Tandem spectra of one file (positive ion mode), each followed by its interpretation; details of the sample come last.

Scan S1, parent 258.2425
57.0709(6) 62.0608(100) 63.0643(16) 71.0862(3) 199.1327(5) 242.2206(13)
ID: Fragments are those of a N-acylethanolamine. Mass fits NAE 13:0, C15H31NO2, as [M+H]+. tR 920 s.
Fragment ions: 57.0709 C4H9+ | 62.0608 C2H8NO+

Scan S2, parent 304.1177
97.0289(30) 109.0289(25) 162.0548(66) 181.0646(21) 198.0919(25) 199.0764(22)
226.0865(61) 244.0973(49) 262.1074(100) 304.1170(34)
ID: Ion formula C16H18NO5+; adduct and structure open. Confidence 0.93. tR 391 s.
Fragment ions: 97.0289 C5H5O2+ | 109.0289 C6H5O2+ | 162.0548 C9H8NO2+ | 181.0646 C13H9O+ | 198.0919 C13H12NO+ | 199.0764 C13H11O2+ | 226.0865 C14H12NO2+ (C2H6O3 lost) | 244.0973 C14H14NO3+ (C2H4O2 lost) | 262.1074 C14H16NO4+ (C2H2O lost) | 304.1170 precursor

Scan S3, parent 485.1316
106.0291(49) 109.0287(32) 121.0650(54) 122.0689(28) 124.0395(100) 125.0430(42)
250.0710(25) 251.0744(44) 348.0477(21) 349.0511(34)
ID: Ion C20H26N2O10P+, likely [M+H]+ of C20H25N2O10P; structure open. Confidence 0.92. tR 394 s.
Structure candidates for C20H25N2O10P [M+H]+, most likely first: NCCc1ccc(OC2OC(CO)C(O)C(OP(=O)(O)O)C2OC(=O)c2cccnc2)cc1, p=23% | NCCc1ccc(OC2OC(COC(=O)c3cccnc3)C(O)C(OP(=O)(O)O)C2O)cc1 (in silico), p=9% | not listed, p=68%
Fragment ions: 106.0291 C6H4NO+ | 109.0287 C6H5O2+ | 121.0650 C8H9O+ | 124.0395 C6H6NO2+ | 250.0710 C12H12NO5+ | 348.0477 C12H15NO9P+ | 349.0511 C19H12NO4P+•

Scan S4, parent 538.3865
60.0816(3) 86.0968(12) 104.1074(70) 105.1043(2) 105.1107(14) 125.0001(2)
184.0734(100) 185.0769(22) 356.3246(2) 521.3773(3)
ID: lysophosphatidylcholine; LPC 19:0; C27H56NO7P; [M+H]+. tR 1129 s.
Fragment ions: 86.0968 C5H12N+ | 104.1074 C5H14NO+ | 184.0734 C5H15NO4P+

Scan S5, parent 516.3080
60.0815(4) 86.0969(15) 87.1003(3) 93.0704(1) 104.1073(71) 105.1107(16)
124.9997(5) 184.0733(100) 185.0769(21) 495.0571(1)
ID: Level 3: LPC 18:4 | C26H46NO7P | [M+H]+. The chain is known only by its carbons and double bonds. tR 855 s.
Fragment ions: 86.0969 C5H12N+ | 104.1073 C5H14NO+ | 124.9997 C2H6O4P+ | 184.0733 C5H15NO4P+

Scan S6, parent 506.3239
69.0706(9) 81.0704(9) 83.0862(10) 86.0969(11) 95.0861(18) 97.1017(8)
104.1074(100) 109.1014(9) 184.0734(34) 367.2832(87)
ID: Level 3: LPC 17:2 | C25H48NO7P | [M+H]+. tR 1037 s.
Fragment ions: 69.0706 C5H9+ | 81.0704 C6H9+ | 83.0862 C6H11+ | 86.0969 C5H12N+ | 95.0861 C7H11+ | 97.1017 C7H13+ | 104.1074 C5H14NO+ | 109.1014 C8H13+ | 184.0734 C5H15NO4P+

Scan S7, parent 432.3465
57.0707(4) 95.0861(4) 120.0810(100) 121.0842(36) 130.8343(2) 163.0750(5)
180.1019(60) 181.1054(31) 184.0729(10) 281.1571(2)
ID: Ion C27H46NO3+, likely [M+H]+ of C27H45NO3; structure open. Confidence 0.98. tR 1312 s.
Structure candidates for C27H45NO3 [M+H]+, most likely first: N-Stearoyl phenylalanine, CCCCCCCCCCCCCCCCCC(=O)NC(Cc1ccccc1)C(=O)O, p=10% | not listed, p=90%
Fragment ions: 120.0810 C8H10N+ | 163.0750 C10H11O2+ | 180.1019 C10H14NO2+

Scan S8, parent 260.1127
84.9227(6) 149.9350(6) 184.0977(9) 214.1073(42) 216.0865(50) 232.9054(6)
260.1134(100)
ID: Ion formula probably C11H18NO6+. Confidence 0.66. tR 237 s.
Fragment ions: 184.0977 C9H14NO3+ (C2H4O3 lost) | 214.1073 C10H16NO4+ (CH2O2 lost) | 216.0865 C9H14NO5+ (C2H4O lost) | 260.1134 precursor

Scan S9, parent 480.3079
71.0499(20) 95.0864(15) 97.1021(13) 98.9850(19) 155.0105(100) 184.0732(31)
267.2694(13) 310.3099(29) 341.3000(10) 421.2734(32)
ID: lysophosphatidylcholine; LPC 15:1; C23H46NO7P; [M+H]+. tR 1030 s.
Fragment ions: 71.0499 C4H7O+ | 95.0864 C7H11+ | 97.1021 C7H13+ | 98.9850 H4O4P+ | 155.0105 C3H8O5P+ | 184.0732 C5H15NO4P+ | 267.2694 C18H35O+ | 421.2734 C21H42O6P+ (C2H5NO lost)

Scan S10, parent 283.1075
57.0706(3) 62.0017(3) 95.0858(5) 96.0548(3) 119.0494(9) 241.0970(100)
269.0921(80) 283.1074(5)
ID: Ion C16H15N2O3+, likely [M+H]+ of C16H14N2O3; structure open. Confidence 0.88. tR 818 s.
Fragment ions: 119.0494 C8H7O+ | 241.0970 C14H13N2O2+ (C2H2O lost) | 269.0921 C15H13N2O3+ (CH2 lost) | 283.1074 precursor

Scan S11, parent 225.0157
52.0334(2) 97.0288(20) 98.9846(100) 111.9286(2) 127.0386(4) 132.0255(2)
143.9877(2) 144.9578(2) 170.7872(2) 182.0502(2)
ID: Ion formula C6H10O7P+; adduct and structure open. Confidence 0.97. tR 367 s.
Fragment ions: 97.0288 C5H5O2+ | 98.9846 H4O4P+

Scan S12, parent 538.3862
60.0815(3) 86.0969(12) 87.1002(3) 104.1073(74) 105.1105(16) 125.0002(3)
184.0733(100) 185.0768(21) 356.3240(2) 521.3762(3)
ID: LPC 19:0, C27H56NO7P, [M+H]+; lysophosphatidylcholine by its class-specific fragments. Branching and the place of the chain on the backbone are not determined. tR 1141 s.
Fragment ions: 86.0969 C5H12N+ | 104.1073 C5H14NO+ | 184.0733 C5H15NO4P+

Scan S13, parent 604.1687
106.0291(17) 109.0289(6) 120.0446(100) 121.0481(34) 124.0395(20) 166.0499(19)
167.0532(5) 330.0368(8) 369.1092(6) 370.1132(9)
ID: Ion C27H31N3O11P+, likely [M+H]+ of C27H30N3O11P; structure open. Confidence 0.95. tR 394 s.
Structure candidates for C27H30N3O11P [M+H]+, most likely first: NCCc1ccc(OC2OC(COC(=O)c3ccccc3N)C(O)C(OP(=O)(O)O)C2OC(=O)c2cccnc2)cc1, p=9% | NCCc1ccc(OC2OC(COC(=O)c3cccnc3)C(O)C(OP(=O)(O)O)C2OC(=O)c2ccccc2N)cc1 (in silico), p=5% | not listed, p=86%
Fragment ions: 106.0291 C6H4NO+ | 109.0289 C6H5O2+ | 120.0446 C7H6NO+ | 124.0395 C6H6NO2+ | 166.0499 C8H8NO3+ | 330.0368 C14H8N3O7+ | 369.1092 C19H17N2O6+

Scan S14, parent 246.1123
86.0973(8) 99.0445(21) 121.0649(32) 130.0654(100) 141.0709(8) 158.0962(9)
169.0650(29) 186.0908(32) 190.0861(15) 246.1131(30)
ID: Ion formula C14H16NO3+; adduct and structure open. Confidence 1.00. tR 513 s.
Fragment ions: 99.0445 C5H7O2+ | 121.0649 C8H9O+ | 130.0654 C9H8N+ | 141.0709 C11H9+ | 158.0962 C11H12N+ (C3H4O3 lost) | 169.0650 C12H9O+ (C2H7NO2 lost) | 190.0861 C11H12NO2+ (C3H4O lost) | 246.1131 precursor

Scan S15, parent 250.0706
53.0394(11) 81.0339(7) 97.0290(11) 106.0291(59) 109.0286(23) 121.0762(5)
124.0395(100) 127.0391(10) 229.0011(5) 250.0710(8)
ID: Formula only (level 4): C12H11NO5, [M+H]+. tR 316 s.
Fragment ions: 53.0394 C4H5+ | 81.0339 C5H5O+ | 97.0290 C5H5O2+ | 106.0291 C6H4NO+ | 109.0286 C6H5O2+ | 124.0395 C6H6NO2+ | 127.0391 C6H7O3+ | 250.0710 precursor

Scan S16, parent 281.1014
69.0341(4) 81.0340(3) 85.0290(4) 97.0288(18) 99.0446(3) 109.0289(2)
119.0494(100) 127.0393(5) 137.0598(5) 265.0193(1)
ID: Ion formula C14H17O6+; adduct and structure open. Confidence 0.95. tR 762 s.
Fragment ions: 85.0290 C4H5O2+ | 97.0288 C5H5O2+ | 119.0494 C8H7O+ | 127.0393 C6H7O3+ | 137.0598 C8H9O2+

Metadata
Organism or sample type: Caenorhabditis elegans
Acquired on: Q Exactive HF
Material: worm body (endo-metabolome)
Genotype: wild type (N2)
Method: MS2 acquisition: inc2
Title: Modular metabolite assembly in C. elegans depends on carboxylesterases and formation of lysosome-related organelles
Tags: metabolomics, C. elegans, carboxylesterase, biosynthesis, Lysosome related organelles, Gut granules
